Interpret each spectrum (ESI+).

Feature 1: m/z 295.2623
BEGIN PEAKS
149.1320 <100> C11H17+,
109.1007 <100> C8H13+,
137.1320 <92> C10H17+,
123.1164 <64> C9H15+,
95.0850 <61> C7H11+,
151.1477 <61> C11H19+,
163.1475 <55> C12H19+,
123.0799 <49>,
277.2157 <38>,
135.1163 <35> C10H15+,
237.1090 <33>,
121.1006 <29> C9H13+,
137.0956 <28> C9H13O+,
125.0959 <22> C8H13O+,
259.2408 <21> C19H31+ (2 H2O lost),
107.0850 <21> C8H11+,
83.0851 <19> C6H11+,
81.0695 <19> C6H9+,
97.0642 <18> C6H9O+,
191.1784 <18> C14H23+,
277.2510 <18> C19H33O+ (H2O lost),
295.2610 <17> C19H35O2+ precursor,
99.0435 <17> C5H7O2+,
153.1274 <16> C10H17O+,
167.1426 <16> C11H19O+,
161.1320 <16> C12H17+,
69.0694 <15> C5H9+,
111.0800 <15> C7H11O+,
97.1006 <15> C7H13+,
181.1587 <14> C12H21O+,
219.1734 <14>,
219.2098 <14> C16H27+ (C3H8O2 lost),
139.1112 <14> C9H15O+,
127.1113 <14> C8H15O+,
111.1163 <14> C8H15+,
259.2043 <14>
END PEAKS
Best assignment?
Composition C19H35O2+; not identified further. Estimated probability 1.00. Retention time: 9.7 min.

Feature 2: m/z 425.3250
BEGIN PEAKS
109.1008 <100> C8H13+,
389.3039 <80> C25H41O3+ (2 H2O lost),
371.2934 <67> C25H39O2+ (3 H2O lost),
361.3091 <64> C24H41O2+ (CH2O2 + H2O lost),
155.1062 <63> C9H15O2+,
151.1477 <46> C11H19+,
319.2987 <45> C22H39O+,
137.0957 <38> C9H13O+,
123.1164 <36> C9H15+,
343.2990 <30> C24H39O+ (CH6O4 lost),
379.3196 <27> C24H43O3+ (CH2O2 lost),
111.1164 <26> C8H15+,
95.0851 <26> C7H11+,
149.1320 <24> C11H17+,
179.1428 <23> C12H19O+,
97.1008 <22> C7H13+,
312.9932 <22>,
143.1063 <22> C8H15O2+,
121.1008 <20> C9H13+,
163.1476 <20> C12H19+,
137.1321 <20> C10H17+,
235.2049 <19> C16H27O+,
261.2208 <19> C18H29O+,
83.0851 <18> C6H11+,
69.0695 <18> C5H9+,
193.1581 <18> C13H21O+,
221.1894 <17> C15H25O+,
125.0957 <17> C8H13O+,
135.1167 <16> C10H15+,
171.1012 <16> C9H15O3+,
191.1789 <15> C14H23+,
113.0594 <14> C6H9O2+,
151.1114 <14> C10H15O+,
125.1321 <14> C9H17+,
237.1844 <14> C15H25O2+,
407.3156 <13> C25H43O4+ (H2O lost)
END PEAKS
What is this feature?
C25H45O5+; most likely C25H44O5 as [M+H]+. No structure assigned. Estimated probability 0.85. Retention time: 9.8 min.

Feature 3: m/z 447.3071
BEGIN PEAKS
447.3039 <100> C25H44NaO5+ precursor,
359.2910 <51>,
429.2960 <28> C25H42NaO4+ (H2O lost),
389.3017 <23>,
385.3067 <17> C24H42NaO2+ (CH2O3 lost),
403.3177 <4> C24H44NaO3+ (CO2 lost),
109.1007 <3> C8H13+,
123.0801 <2>,
123.1166 <2> C9H15+,
360.2941 <2>,
331.2602 <2>,
401.3018 <2>,
387.2872 <2>,
319.2228 <2>,
387.2485 <2>,
137.0957 <1>,
121.1009 <1>,
430.3003 <1>,
207.0982 <1>,
317.2073 <1>,
95.0853 <1>,
149.1318 <1>,
386.3125 <1>,
137.1325 <1>,
375.2464 <1>,
429.3323 <1>,
107.0854 <1>,
163.1474 <1>,
317.2446 <1>,
125.0952 <1>,
177.1270 <1>,
109.0642 <1>,
151.1113 <1>,
390.3031 <1>,
151.1471 <1>,
135.1158 <1>
END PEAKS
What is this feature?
C25H44NaO5+; most likely C25H44O5 as [M+Na]+. No structure assigned. Estimated probability 0.90. Retention time: 9.9 min.

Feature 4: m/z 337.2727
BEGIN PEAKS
337.2725 <100> C21H37O3+ precursor,
191.1789 <92> C14H23+,
109.1007 <62> C8H13+,
151.1477 <50> C11H19+,
319.2620 <42> C21H35O2+ (H2O lost),
123.1164 <41> C9H15+,
149.1321 <31> C11H17+,
135.1164 <28> C10H15+,
125.0957 <26> C8H13O+,
121.1008 <25> C9H13+,
95.0851 <24> C7H11+,
301.2516 <22> C21H33O+ (2 H2O lost),
179.1425 <19> C12H19O+,
137.0957 <19> C9H13O+,
137.1320 <18> C10H17+,
127.1113 <15> C8H15O+,
177.1633 <13> C13H21+,
163.1476 <13> C12H19+,
177.1268 <13> C12H17O+,
111.0436 <13> C6H7O2+,
111.1164 <12> C8H15+,
83.0851 <12> C6H11+,
261.2204 <11> C18H29O+ (C3H8O2 lost),
113.0592 <11> C6H9O2+,
97.1008 <10> C7H13+,
85.0643 <10> C5H9O+,
161.1320 <10> C12H17+,
107.0851 <10> C8H11+,
243.2098 <9> C18H27+ (C3H10O3 lost),
193.1581 <9> C13H21O+,
151.1115 <9> C10H15O+,
69.0695 <9> C5H9+,
173.1319 <8> C13H17+,
139.1114 <8> C9H15O+,
175.1476 <7> C13H19+,
283.2411 <7> C21H31+ (3 H2O lost)
END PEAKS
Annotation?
Composition C21H37O3+; not identified further. Estimated probability 0.99. Retention time: 9.9 min.

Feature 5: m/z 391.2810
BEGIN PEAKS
391.2802 <100> C22H40NaO4+ precursor,
123.0801 <6>,
331.2603 <5> C20H36NaO2+ (C2H4O2 lost),
109.1008 <4> C8H13+,
123.1165 <3> C9H15+,
373.2703 <3> C22H38NaO3+ (H2O lost),
137.0957 <3> C9H13O+,
121.1009 <2> C9H13+,
179.1062 <2> C11H15O2+,
373.3083 <2>,
149.1320 <2> C11H17+,
347.2906 <2> C21H40NaO2+ (CO2 lost),
95.0851 <2> C7H11+,
151.1476 <1> C11H19+,
333.2401 <1>,
163.1479 <1> C12H19+,
137.1324 <1> C10H17+,
135.1161 <1> C10H15+,
163.1112 <1> C11H15O+,
107.0853 <1> C8H11+,
345.2773 <1> C21H38NaO2+ (CH2O2 lost),
303.2652 <1>,
221.1893 <1> C15H25O+,
161.1323 <1> C12H17+,
139.1113 <1> C9H15O+,
151.1112 <1> C10H15O+,
179.1421 <1> C12H19O+,
125.0957 <1> C8H13O+,
177.1633 <1> C13H21+,
153.0912 <1> C9H13O2+,
175.1477 <1> C13H19+,
83.0849 <1> C6H11+,
189.1634 <1> C14H21+,
119.0855 <1> C9H11+,
111.1164 <1> C8H15+,
147.1163 <1> C11H15+
END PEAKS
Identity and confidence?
C22H40NaO4+; most likely C22H40O4 as [M+Na]+. No structure assigned. Estimated probability 0.91. Retention time: 9.9 min.

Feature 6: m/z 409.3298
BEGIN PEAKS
123.1163 <100> C9H15+,
109.1007 <91> C8H13+,
373.3085 <69> C25H41O2+ (2 H2O lost),
95.0850 <43> C7H11+,
123.0800 <41>,
121.1007 <37> C9H13+,
83.0850 <37> C6H11+,
151.1475 <36> C11H19+,
345.3133 <34> C24H41O+ (CH2O2 + H2O lost),
111.1162 <33> C8H15+,
137.1319 <30> C10H17+,
97.1006 <30> C7H13+,
163.1475 <30> C12H19+,
149.1319 <29> C11H17+,
135.1164 <29> C10H15+,
137.0954 <29> C9H13O+,
111.0435 <28> C6H7O2+,
69.0694 <27> C5H9+,
391.3170 <25> C25H43O3+ (H2O lost),
153.0905 <25> C9H13O2+,
155.1064 <24> C9H15O2+,
113.0593 <23> C6H9O2+,
219.1736 <21> C15H23O+,
125.0953 <20> C8H13O+,
363.2890 <20> C23H39O3+ (C2H6O lost),
179.1422 <19> C12H19O+,
139.1113 <19> C9H15O+,
191.1784 <18> C14H23+,
177.1634 <17> C13H21+,
363.3224 <17> C24H43O2+ (CH2O2 lost),
107.0849 <16> C8H11+,
125.1321 <15> C9H17+,
111.0795 <15> C7H11O+,
81.0697 <15> C6H9+,
133.1003 <15> C10H13+,
119.0848 <14> C9H11+
END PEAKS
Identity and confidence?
C25H45O4+; most likely C25H44O4 as [M+H]+. No structure assigned. Estimated probability 0.85. Retention time: 10.0 min.

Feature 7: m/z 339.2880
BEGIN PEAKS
321.2777 <100> C21H37O2+ (H2O lost),
109.1007 <59> C8H13+,
151.1476 <49> C11H19+,
123.1164 <35> C9H15+,
149.1320 <26> C11H17+,
303.2673 <23> C21H35O+ (2 H2O lost),
191.1788 <22>,
95.0850 <21> C7H11+,
163.1476 <20> C12H19+,
137.1320 <17> C10H17+,
121.1007 <14> C9H13+,
137.0957 <13> C9H13O+,
179.1424 <12> C12H19O+,
139.1112 <12> C9H15O+,
111.0799 <12> C7H11O+,
111.1163 <12> C8H15+,
97.1007 <11> C7H13+,
83.0850 <10> C6H11+,
177.1632 <10>,
285.2570 <10>,
135.1163 <9> C10H15+,
69.0695 <9>,
275.2725 <9>,
127.1112 <8>,
113.0592 <8>,
155.1062 <7>,
165.1631 <7> C12H21+,
189.1631 <7>,
193.1581 <6> C13H21O+,
181.1579 <6> C12H21O+,
235.2051 <6>,
167.1427 <6> C11H19O+,
151.1113 <5> C10H15O+,
107.0852 <5> C8H11+,
161.1319 <5> C12H17+,
81.0695 <5> C6H9+
END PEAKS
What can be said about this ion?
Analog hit: FA 18:2 | [M+H]+ | delta +58.0419 | +C3H6O. That gives C21H38O3 ([M+H]+). The scaffold is a hypothesis. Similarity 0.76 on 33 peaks. Retention time: 10.0 min.

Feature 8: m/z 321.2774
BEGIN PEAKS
321.2776 <100> C21H37O2+ precursor,
137.0956 <27> C9H13O+,
109.1007 <19> C8H13+,
123.1163 <15> C9H15+,
139.1112 <13> C9H15O+,
303.2665 <13> C21H35O+ (H2O lost),
179.1425 <12> C12H19O+,
149.1320 <11> C11H17+,
235.2048 <10> C16H27O+ (C5H10O lost),
121.1006 <9> C9H13+,
151.1112 <8> C10H15O+,
193.1581 <8> C13H21O+,
163.1475 <8> C12H19+,
151.1475 <8> C11H19+,
177.1268 <7> C12H17O+,
135.1163 <7> C10H15+,
95.0850 <7> C7H11+,
261.2200 <6> C18H29O+ (C3H8O lost),
137.1318 <6> C10H17+,
111.0799 <5> C7H11O+,
123.0800 <5>,
279.2304 <4> C18H31O2+ (C3H6 lost),
69.0695 <4> C5H9+,
219.1737 <4> C15H23O+,
111.1163 <4> C8H15+,
165.1271 <4> C11H17O+,
97.1005 <4> C7H13+,
83.0850 <3> C6H11+,
107.0849 <3> C8H11+,
191.1788 <3> C14H23+,
285.2567 <3> C21H33+ (2 H2O lost),
263.1992 <3> C17H27O2+ (C4H10 lost),
233.1889 <3> C16H25O+ (C5H12O lost),
263.2355 <3> C18H31O+ (C3H6O lost),
125.0955 <3> C8H13O+,
161.1319 <3> C12H17+
END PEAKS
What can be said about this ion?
Composition C21H37O2+; not identified further. Estimated probability 0.97. May be an in-source fragment of scan 7. Retention time: 10.1 min.

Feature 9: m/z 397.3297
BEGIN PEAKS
109.1007 <100> C8H13+,
151.1477 <58> C11H19+,
123.1164 <38> C9H15+,
95.0851 <25> C7H11+,
137.1320 <25> C10H17+,
191.1789 <23> C14H23+,
111.1163 <14> C8H15+,
333.3142 <14> C23H41O+ (CH2O2 + H2O lost),
83.0851 <14> C6H11+,
101.0592 <14> C5H9O2+,
97.1008 <13> C7H13+,
149.1322 <12> C11H17+,
143.1063 <10> C8H15O2+,
171.1012 <10> C9H15O3+,
165.1633 <9> C12H21+,
69.0695 <9> C5H9+,
127.1113 <9> C8H15O+,
361.3092 <8> C24H41O2+ (2 H2O lost),
193.1943 <7> C14H25+,
81.0694 <7> C6H9+,
379.3168 <7> C24H43O3+ (H2O lost),
135.1162 <7> C10H15+,
125.1320 <7> C9H17+,
177.1633 <7> C13H21+,
125.0957 <6> C8H13O+,
121.1005 <6> C9H13+,
205.1943 <6> C15H25+,
163.1476 <6> C12H19+,
351.3251 <6> C23H43O2+ (CH2O2 lost),
115.0748 <5> C6H11O2+,
179.1791 <5> C13H23+,
167.1425 <4> C11H19O+,
233.2256 <4>,
227.1992 <4>,
85.0643 <4>,
219.2098 <4>
END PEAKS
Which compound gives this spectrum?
C24H45O4+; most likely C24H44O4 as [M+H]+. No structure assigned. Estimated probability 0.81. Retention time: 10.1 min.

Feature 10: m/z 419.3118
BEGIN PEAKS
419.3124 <100> C24H44NaO4+ precursor,
331.2960 <45>,
401.3012 <42> C24H42NaO3+ (H2O lost),
357.3115 <13> C23H42NaO+ (CH2O3 lost),
402.3046 <8>,
332.2995 <8>,
123.0800 <3>,
358.3145 <3>,
111.0047 <2> C3H4NaO3+,
109.1006 <2> C8H13+,
373.3059 <2> C23H42NaO2+ (CH2O2 lost),
123.1164 <2> C9H15+,
361.2702 <1>,
95.0851 <1>,
149.1320 <1>,
121.0991 <1>,
151.1479 <1>,
135.1165 <1>,
359.2556 <1>,
137.0954 <1>,
191.1788 <1>,
333.2742 <1>,
83.0850 <1>,
137.1324 <1>,
163.1475 <1>,
107.0850 <1>,
111.1164 <1>,
69.0696 <1>,
119.0846 <1>,
125.0955 <1>,
151.1117 <1>,
315.2664 <1>
END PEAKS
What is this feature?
C24H44NaO4+; most likely C24H44O4 as [M+Na]+. No structure assigned. Estimated probability 0.96. Retention time: 10.1 min.

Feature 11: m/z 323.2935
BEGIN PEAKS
123.1164 <100> C9H15+,
109.1008 <61> C8H13+,
323.2923 <41> C21H39O2+ precursor,
123.0801 <37>,
95.0852 <35> C7H11+,
113.0592 <35> C6H9O2+,
151.1476 <31> C11H19+,
149.1322 <29> C11H17+,
163.1478 <25> C12H19+,
191.1794 <24> C14H23+,
121.1007 <24> C9H13+,
137.1322 <23> C10H17+,
137.0958 <20> C9H13O+,
97.1007 <19> C7H13+,
83.0853 <19> C6H11+,
155.1064 <19> C9H15O2+,
135.1163 <17> C10H15+,
69.0695 <17> C5H9+,
177.1636 <16> C13H21+,
111.1162 <15> C8H15+,
305.2457 <13>,
127.1113 <12> C8H15O+,
247.2415 <12> C18H31+ (C3H8O2 lost),
265.1422 <12>,
107.0851 <12> C8H11+,
179.1060 <12>,
179.1429 <11> C12H19O+,
305.2814 <11> C21H37O+ (H2O lost),
265.1042 <10>,
81.0695 <10> C6H9+,
189.1622 <9>,
139.1110 <9> C9H15O+,
125.0958 <9> C8H13O+,
119.0850 <8> C9H11+,
265.2157 <8> C17H29O2+ (C4H10 lost),
193.1940 <8> C14H25+
END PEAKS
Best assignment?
Composition C21H39O2+; not identified further. Estimated probability 0.99. Retention time: 10.2 min.

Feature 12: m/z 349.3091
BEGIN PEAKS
349.3105 <100> C23H41O2+ precursor,
109.1007 <83> C8H13+,
123.1163 <59> C9H15+,
151.1476 <38> C11H19+,
137.1320 <34> C10H17+,
111.1163 <34> C8H15+,
123.0799 <32>,
95.0850 <30> C7H11+,
69.0703 <29> C5H9+,
83.0851 <29> C6H11+,
149.1321 <27> C11H17+,
97.0642 <25> C6H9O+,
125.0957 <24> C8H13O+,
97.1006 <24> C7H13+,
121.1007 <18> C9H13+,
165.1633 <15> C12H21+,
125.1320 <14> C9H17+,
127.1111 <14> C8H15O+,
291.2301 <13> C19H31O2+ (C4H10 lost),
191.1790 <13> C14H23+,
135.1163 <12> C10H15+,
119.0852 <12> C9H11+,
81.0694 <11> C6H9+,
163.1476 <11> C12H19+,
107.0849 <11> C8H11+,
85.0642 <10> C5H9O+,
137.0958 <9> C9H13O+,
235.2411 <8> C17H31+,
331.2633 <8>,
133.1006 <8> C10H13+,
85.1008 <8> C6H13+,
177.1628 <7> C13H21+,
139.1110 <7> C9H15O+,
179.1794 <7> C13H23+,
163.1115 <6> C11H15O+,
331.2994 <6> C23H39O+ (H2O lost)
END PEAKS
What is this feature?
Composition C23H41O2+; not identified further. Estimated probability 0.97. Retention time: 10.3 min.

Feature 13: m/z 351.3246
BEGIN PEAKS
109.1008 <100> C8H13+,
123.1164 <61> C9H15+,
151.1477 <46> C11H19+,
95.0851 <42> C7H11+,
137.1322 <37> C10H17+,
123.0801 <34>,
83.0851 <28> C6H11+,
191.1790 <23> C14H23+,
149.1319 <23> C11H17+,
97.1009 <22> C7H13+,
121.1008 <21> C9H13+,
85.0645 <20> C5H9O+,
333.2761 <18>,
163.1472 <17> C12H19+,
69.0695 <17> C5H9+,
111.1166 <16> C8H15+,
135.1165 <16> C10H15+,
351.3234 <16> C23H43O2+ precursor,
137.0959 <15> C9H13O+,
81.0696 <15> C6H9+,
107.0851 <14> C8H11+,
127.1112 <14> C8H15O+,
165.1642 <13> C12H21+,
139.1113 <12> C9H15O+,
293.1707 <12>,
333.2392 <10>,
293.1382 <10>,
125.0958 <10> C8H13O+,
155.1069 <9> C9H15O2+,
177.1635 <9> C13H21+,
125.1319 <9> C9H17+,
111.0800 <8> C7H11O+,
119.0845 <8> C9H11+,
97.0640 <8> C6H9O+,
151.1109 <8> C10H15O+,
165.1266 <7> C11H17O+
END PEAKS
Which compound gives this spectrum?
C23H43O2+; most likely C23H42O2 as [M+H]+. No structure assigned. Estimated probability 0.75. Retention time: 10.3 min.

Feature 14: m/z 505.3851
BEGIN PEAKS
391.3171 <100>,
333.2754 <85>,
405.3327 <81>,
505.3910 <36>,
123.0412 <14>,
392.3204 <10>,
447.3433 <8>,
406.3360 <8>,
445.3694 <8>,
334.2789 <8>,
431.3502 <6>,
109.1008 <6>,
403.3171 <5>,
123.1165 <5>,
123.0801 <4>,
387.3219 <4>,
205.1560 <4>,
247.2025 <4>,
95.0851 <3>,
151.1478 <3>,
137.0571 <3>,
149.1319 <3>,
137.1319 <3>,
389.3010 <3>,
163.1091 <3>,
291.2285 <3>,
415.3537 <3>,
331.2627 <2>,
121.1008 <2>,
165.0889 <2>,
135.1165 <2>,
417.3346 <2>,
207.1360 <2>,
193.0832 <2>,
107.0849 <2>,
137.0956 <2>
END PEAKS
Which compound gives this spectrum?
Unassigned. Retention time: 10.5 min.

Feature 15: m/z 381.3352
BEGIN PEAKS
363.3250 <100> C24H43O2+ (H2O lost),
109.1008 <85> C8H13+,
151.1478 <52> C11H19+,
123.1165 <49> C9H15+,
95.0852 <32> C7H11+,
191.1790 <28> C14H23+,
137.1322 <28> C10H17+,
163.1478 <26> C12H19+,
345.3143 <26> C24H41O+ (2 H2O lost),
111.1164 <24> C8H15+,
149.1322 <22> C11H17+,
364.3285 <21>,
97.1008 <20> C7H13+,
111.0801 <18> C7H11O+,
83.0851 <17> C6H11+,
137.0958 <16> C9H13O+,
121.1008 <15> C9H13+,
69.0695 <15> C5H9+,
139.1114 <14> C9H15O+,
165.1634 <13> C12H21+,
135.1165 <13> C10H15+,
205.1945 <12> C15H25+,
221.1895 <12> C15H25O+,
177.1635 <11> C13H21+,
127.1113 <10> C8H15O+,
81.0695 <10> C6H9+,
193.1946 <9>,
155.1063 <9> C9H15O2+,
125.1322 <8> C9H17+,
203.1789 <8>,
381.3305 <8> C24H45O3+ precursor,
233.2259 <8> C17H29+,
179.1427 <7> C12H19O+,
167.1425 <6> C11H19O+,
235.2052 <6>,
151.1116 <6> C10H15O+
END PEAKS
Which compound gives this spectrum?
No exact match. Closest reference: FA 22:1 ([M+H]+ 339.3258), shifted by +42.0106 (+C2H2O). Formula C24H44O3, [M+H]+. The scaffold is a hypothesis. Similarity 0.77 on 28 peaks. Retention time: 10.6 min.

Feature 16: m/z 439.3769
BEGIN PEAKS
109.1007 <100> C8H13+,
151.1477 <59> C11H19+,
123.1164 <46> C9H15+,
137.1320 <31> C10H17+,
95.0850 <31> C7H11+,
97.1007 <19> C7H13+,
111.1164 <17> C8H15+,
101.0592 <16> C5H9O2+,
83.0851 <16> C6H11+,
137.0568 <13>,
165.1633 <13> C12H21+,
149.1322 <12> C11H17+,
191.1788 <11> C14H23+,
127.1113 <10> C8H15O+,
69.0695 <10> C5H9+,
143.1061 <10> C8H15O2+,
125.1318 <10> C9H17+,
81.0694 <9> C6H9+,
193.1946 <9> C14H25+,
233.2255 <8> C17H29+,
375.3613 <8> C26H47O+ (CH2O2 + H2O lost),
403.3565 <8> C27H47O2+ (2 H2O lost),
163.1477 <7> C12H19+,
177.1633 <7> C13H21+,
171.1009 <7> C9H15O3+,
135.1164 <7> C10H15+,
123.0413 <6>,
121.1006 <6> C9H13+,
125.0956 <6> C8H13O+,
179.1790 <5> C13H23+,
71.0851 <5> C5H11+,
205.1949 <4> C15H25+,
167.1425 <4> C11H19O+,
85.0643 <4>,
85.1009 <4>,
137.0956 <4>
END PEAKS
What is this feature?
C27H51O4+; most likely C27H50O4 as [M+H]+. No structure assigned. Estimated probability 0.81. Retention time: 10.6 min.

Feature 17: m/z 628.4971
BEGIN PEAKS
133.0856 <100> C6H13O3+,
89.0593 <95> C4H9O2+,
177.1119 <25> C8H17O4+,
71.0859 <11> C5H11+,
85.1009 <10> C6H13+,
107.0704 <7> C4H11O3+,
87.0443 <6> C4H7O2+,
130.0861 <5>,
117.0910 <5> C6H13O2+,
111.1169 <5> C8H15+,
151.0965 <4> C6H15O4+,
123.1167 <4> C9H15+,
57.0706 <4>,
131.0701 <3>,
95.0852 <3>,
221.1382 <3>,
83.0857 <3>,
73.0649 <3>,
389.1121 <2>,
300.2358 <2>,
375.0765 <2>,
179.1276 <2>,
239.8514 <2>,
135.1020 <2>,
117.0428 <2>,
109.1007 <2>,
76.1031 <2>,
100.0029 <2>,
430.0206 <2>,
585.7518 <2>,
293.8185 <2>,
72.9556 <2>
END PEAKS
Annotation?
Composition C32H70NO10+; not identified further. Likely class: Organooxygen compounds. Estimated probability 0.99. Retention time: 10.7 min.

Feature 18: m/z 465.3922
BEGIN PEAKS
109.1007 <100> C8H13+,
447.3803 <100> C29H51O3+ (H2O lost),
123.1164 <69> C9H15+,
151.1477 <63> C11H19+,
137.1321 <56> C10H17+,
95.0850 <55> C7H11+,
177.1633 <51> C13H21+,
135.1164 <46> C10H15+,
405.3713 <40> C27H49O2+ (C2H4O2 lost),
163.1478 <36> C12H19+,
149.1321 <33> C11H17+,
191.1790 <31> C14H23+,
111.1164 <30> C8H15+,
83.0850 <29> C6H11+,
121.1008 <28> C9H13+,
97.1007 <27> C7H13+,
69.0703 <24> C5H9+,
429.3718 <19> C29H49O2+ (2 H2O lost),
107.0850 <19> C8H11+,
81.0694 <18> C6H9+,
401.3773 <16> C28H49O+ (CH2O2 + H2O lost),
147.1166 <16> C11H15+,
165.1630 <15> C12H21+,
137.0956 <15> C9H13O+,
177.1270 <14> C12H17O+,
181.1217 <14> C11H17O2+,
161.1324 <14> C12H17+,
123.0802 <14>,
163.1111 <13> C11H15O+,
125.1319 <13> C9H17+,
153.1267 <12> C10H17O+,
219.2097 <12> C16H27+,
151.1110 <12> C10H15O+,
139.1113 <11> C9H15O+,
127.1116 <11> C8H15O+,
125.0956 <11> C8H13O+
END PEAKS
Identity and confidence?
Best ion formula, uncertain: C29H53O4+. Estimated probability 0.79. Retention time: 10.7 min.

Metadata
Instrument: LTQ Orbitrap Elite
Material: sea spray aerosol on filter
Run type: standard
Title: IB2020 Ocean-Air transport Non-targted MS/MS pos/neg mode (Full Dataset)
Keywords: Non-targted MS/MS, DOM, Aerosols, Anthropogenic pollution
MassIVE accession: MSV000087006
